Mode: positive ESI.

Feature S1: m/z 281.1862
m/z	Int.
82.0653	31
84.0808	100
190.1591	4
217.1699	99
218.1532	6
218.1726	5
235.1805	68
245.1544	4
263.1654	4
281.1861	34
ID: Ion formula probably C15H25N2O3+. Observed at 182 s.

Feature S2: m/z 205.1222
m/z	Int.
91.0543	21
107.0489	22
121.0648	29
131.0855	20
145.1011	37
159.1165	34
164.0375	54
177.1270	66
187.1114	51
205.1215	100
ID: Composition C13H17O2+; not identified further. Observed at 184 s.

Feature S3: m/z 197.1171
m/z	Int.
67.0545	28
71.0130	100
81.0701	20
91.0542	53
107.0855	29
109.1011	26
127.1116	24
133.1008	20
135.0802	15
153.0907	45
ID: Composition C11H17O3+; not identified further. Observed at 184 s.

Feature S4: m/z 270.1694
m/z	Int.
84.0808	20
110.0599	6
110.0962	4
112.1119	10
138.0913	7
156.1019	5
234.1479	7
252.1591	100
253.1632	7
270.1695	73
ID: Composition C14H24NO4+; not identified further. Observed at 187 s.
Candidates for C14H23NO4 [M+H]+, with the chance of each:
- O=C(O)CCCCCCCC(=O)C=CC=NCCO: 14%
- CCCCCCCC(O)=C1C(=O)C(CCO)N=C1O (in silico): 3%
- other: 83%

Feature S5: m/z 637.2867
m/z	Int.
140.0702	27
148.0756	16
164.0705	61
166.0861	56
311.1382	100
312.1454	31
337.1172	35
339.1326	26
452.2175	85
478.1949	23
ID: Ion C33H41N4O9+, likely [M+H]+ of C33H40N4O9; structure open. Observed at 187 s.
Candidates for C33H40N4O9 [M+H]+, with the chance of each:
- CC1=C(CCC(=O)O)C(=Cc2[nH]c(CC3NC(=O)C(C(O)CO)=C3C)c(C)c2CCC(=O)O)N=C1C=C1NC(=O)C(C)=C1CCO (in silico): 6%
- Cc1c(C=O)[nH]c(Cc2[nH]c3c(c2C)C(=O)C(C(=O)O)C3c2[nH]c(CC3NC(=O)C(CO)C3C)c(C)c2CCC(=O)O)c1CCO (in silico): 4%
- other: 90%

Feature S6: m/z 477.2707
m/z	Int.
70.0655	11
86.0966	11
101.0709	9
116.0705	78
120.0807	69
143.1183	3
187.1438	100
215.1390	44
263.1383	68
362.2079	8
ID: Ion C24H37N4O6+, likely [M+H]+ of C24H36N4O6; structure open. Class: Polypeptides. Observed at 188 s.
Candidates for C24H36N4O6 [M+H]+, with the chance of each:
- CCC(C)C(NC(=O)C(N)C(C)O)C(=O)NC(Cc1ccccc1)C(=O)N1CCCC1C(=O)O (in silico): 19%
- CC(C)CC(NC(=O)C(N)C(C)O)C(=O)NC(Cc1ccccc1)C(=O)N1CCCC1C(=O)O (in silico): 3%
- other: 78%

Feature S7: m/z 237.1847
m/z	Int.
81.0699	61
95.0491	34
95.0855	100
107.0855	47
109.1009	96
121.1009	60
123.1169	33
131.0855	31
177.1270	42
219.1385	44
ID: Ion C15H25O2+, likely [M+H]+ of C15H24O2; structure open. Observed at 189 s.

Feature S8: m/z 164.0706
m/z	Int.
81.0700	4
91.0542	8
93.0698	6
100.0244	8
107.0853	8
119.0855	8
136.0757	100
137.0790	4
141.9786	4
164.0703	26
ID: Composition C9H10NO2+; not identified further. Observed at 192 s.
Candidates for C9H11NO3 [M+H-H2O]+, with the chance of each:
- Tyrosine, NC(Cc1ccc(O)cc1)C(=O)O: 15%
- 2-(2-imino-6-oxocyclohexylidene)propanoic acid, CC(C(=O)O)=C1C(=N)CCCC1=O: 5%
- CC(=O)c1c(CO)cnc(C)c1O: 4%
- 3-Hydroxyphenylalanine, NC(Cc1cccc(O)c1)C(=O)O: 3%
- other: 73%

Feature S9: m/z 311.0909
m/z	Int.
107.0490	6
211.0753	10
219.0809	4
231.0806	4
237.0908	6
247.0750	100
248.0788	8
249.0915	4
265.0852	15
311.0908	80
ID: Ion C18H15O5+, likely [M+H]+ of C18H14O5; structure open. Observed at 193 s.

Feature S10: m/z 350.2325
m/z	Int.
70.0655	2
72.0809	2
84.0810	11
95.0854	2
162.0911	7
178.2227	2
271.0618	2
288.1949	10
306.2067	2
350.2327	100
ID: Ion formula probably C20H32NO4+. Observed at 194 s.

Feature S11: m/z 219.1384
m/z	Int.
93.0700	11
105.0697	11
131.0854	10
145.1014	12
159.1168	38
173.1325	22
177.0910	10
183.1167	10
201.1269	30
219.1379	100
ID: Composition C14H19O2+; not identified further. Observed at 194 s.

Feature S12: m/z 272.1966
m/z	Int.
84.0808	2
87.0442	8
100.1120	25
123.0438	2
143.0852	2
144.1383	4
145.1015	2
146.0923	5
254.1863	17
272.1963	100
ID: Ion formula probably C13H26N3O3+. Observed at 194 s.

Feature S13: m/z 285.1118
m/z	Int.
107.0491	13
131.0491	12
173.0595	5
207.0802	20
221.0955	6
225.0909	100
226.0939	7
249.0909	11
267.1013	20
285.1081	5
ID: Composition C17H17O4+; not identified further. Observed at 198 s.

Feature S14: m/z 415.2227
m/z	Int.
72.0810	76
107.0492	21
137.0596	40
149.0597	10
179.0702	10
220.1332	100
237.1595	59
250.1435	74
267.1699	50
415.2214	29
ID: Ion C23H31N2O5+, likely [M+H]+ of C23H30N2O5; structure open. Class: Phenols. Observed at 200 s.
Candidates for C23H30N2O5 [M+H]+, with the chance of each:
- COc1cc(CCC(=O)NCCCCNC(=O)CCc2ccc(O)cc2)ccc1O (in silico): 21%
- other: 79%

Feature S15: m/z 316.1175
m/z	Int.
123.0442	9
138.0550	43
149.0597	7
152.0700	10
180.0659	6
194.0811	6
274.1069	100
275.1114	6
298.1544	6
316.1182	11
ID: Ion C17H18NO5+, likely [M+H]+ of C17H17NO5; structure open. Observed at 200 s.

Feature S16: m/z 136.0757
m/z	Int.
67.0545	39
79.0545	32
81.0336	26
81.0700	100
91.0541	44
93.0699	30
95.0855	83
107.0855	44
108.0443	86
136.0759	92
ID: Composition C8H10NO+; not identified further. Observed at 201 s.

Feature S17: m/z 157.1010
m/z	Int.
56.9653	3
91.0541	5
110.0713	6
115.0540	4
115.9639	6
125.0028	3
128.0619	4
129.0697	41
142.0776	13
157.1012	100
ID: Composition C12H13+; not identified further. Observed at 203 s.

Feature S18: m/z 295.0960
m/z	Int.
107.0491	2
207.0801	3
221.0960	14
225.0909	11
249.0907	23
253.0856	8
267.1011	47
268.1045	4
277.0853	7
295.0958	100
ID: Composition C18H15O4+; not identified further. Observed at 205 s.

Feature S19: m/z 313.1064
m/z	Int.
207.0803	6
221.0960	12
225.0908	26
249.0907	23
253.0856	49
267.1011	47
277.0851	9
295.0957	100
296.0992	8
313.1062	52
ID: Ion C18H17O5+, likely [M+H]+ of C18H16O5; structure open. Observed at 205 s.

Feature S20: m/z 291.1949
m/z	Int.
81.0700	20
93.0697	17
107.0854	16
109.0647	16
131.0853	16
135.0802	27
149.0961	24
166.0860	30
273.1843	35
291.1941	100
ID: Composition C18H27O3+; not identified further. Observed at 211 s.

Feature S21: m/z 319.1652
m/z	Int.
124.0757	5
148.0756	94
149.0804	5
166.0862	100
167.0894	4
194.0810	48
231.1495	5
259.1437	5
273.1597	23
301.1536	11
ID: Ion C17H23N2O4+, likely [M+H]+ of C17H22N2O4; structure open. Observed at 212 s.

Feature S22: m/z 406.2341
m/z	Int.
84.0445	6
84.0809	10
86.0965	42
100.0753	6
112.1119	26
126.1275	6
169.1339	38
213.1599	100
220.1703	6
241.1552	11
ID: Ion C21H32N3O5+, likely [M+H]+ of C21H31N3O5; structure open. Observed at 213 s.

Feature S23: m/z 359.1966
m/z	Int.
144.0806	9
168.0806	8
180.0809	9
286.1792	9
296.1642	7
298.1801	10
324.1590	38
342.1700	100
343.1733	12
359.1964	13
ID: Ion C20H27N2O4+, likely [M+H]+ of C20H26N2O4; structure open. Observed at 213 s.
Candidates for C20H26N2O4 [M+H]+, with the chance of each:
- O=C(O)CCCCCCCC1NC(C(=O)O)Cc2c1[nH]c1ccccc21 (in silico): 17%
- other: 83%

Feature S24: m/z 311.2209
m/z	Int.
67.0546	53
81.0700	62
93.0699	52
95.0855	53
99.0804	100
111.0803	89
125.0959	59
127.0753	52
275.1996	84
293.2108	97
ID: Composition C18H31O4+; not identified further. Observed at 215 s.

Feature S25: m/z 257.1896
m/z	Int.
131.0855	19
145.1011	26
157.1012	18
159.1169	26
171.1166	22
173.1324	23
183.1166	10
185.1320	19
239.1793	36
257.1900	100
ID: Precursor ion composition C18H25O+; no structure assigned. Observed at 216 s.

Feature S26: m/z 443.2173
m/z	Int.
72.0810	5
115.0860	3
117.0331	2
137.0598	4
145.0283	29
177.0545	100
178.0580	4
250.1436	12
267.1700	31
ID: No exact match. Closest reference: Diferuloyl putrescine, COc1cc(C=CC(=O)NCCCCNC(=O)C=Cc2ccc(O)c(OC)c2)ccc1O ([M+H]+ 441.2020), shifted by +2.0157 (+H2). (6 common, 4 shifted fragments) Ion C24H31N2O6+, neutral C24H30N2O6. Reads as two more hydrogens (a reduced form). The link is tentative. Observed at 216 s.

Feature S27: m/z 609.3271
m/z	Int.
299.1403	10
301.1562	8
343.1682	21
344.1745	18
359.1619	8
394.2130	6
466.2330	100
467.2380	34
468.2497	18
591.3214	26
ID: Ion C33H45N4O7+, likely [M+H]+ of C33H44N4O7; structure open. Class: Tetrapyrroles and derivatives. Observed at 217 s.

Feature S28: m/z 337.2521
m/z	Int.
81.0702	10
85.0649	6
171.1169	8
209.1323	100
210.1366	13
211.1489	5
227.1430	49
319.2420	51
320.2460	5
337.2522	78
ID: Ion formula probably C24H33O+. Observed at 219 s.

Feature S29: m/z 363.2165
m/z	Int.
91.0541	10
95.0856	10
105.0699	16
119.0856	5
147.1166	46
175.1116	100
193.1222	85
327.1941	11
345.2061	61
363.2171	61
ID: Composition C21H31O5+; not identified further. Observed at 220 s.
Candidates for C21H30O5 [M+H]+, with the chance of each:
- Poststerone, CC(=O)C1CCC2(O)C3=CC(=O)C4CC(O)C(O)CC4(C)C3CCC12C: 12%
- Chaetopenoid D, CCC(C=CC=CC(=O)OC1C=CC2=CC(O)C(O)CC2(C)C1C)CO: 11%
- other: 77%

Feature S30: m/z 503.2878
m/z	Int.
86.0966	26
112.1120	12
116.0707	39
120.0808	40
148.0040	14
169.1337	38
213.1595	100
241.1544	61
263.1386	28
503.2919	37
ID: Composition C26H39N4O6+; not identified further. Observed at 221 s.

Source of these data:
Sample origin: Mus musculus
Mass spectrometer: Q Exactive
Material: stool
Latitude and longitude as deposited: 42.06 N, 87.67 W
Method: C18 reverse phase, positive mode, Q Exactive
Time: post stress
Extract: methanol-water (1:1)
Strain: C57BL/6N
Sleep: ad libitum
Treatment: MV
Study: ONR Primary - Stool
Keywords: sleep, GNPS, ONR, Stool, Metabolomics
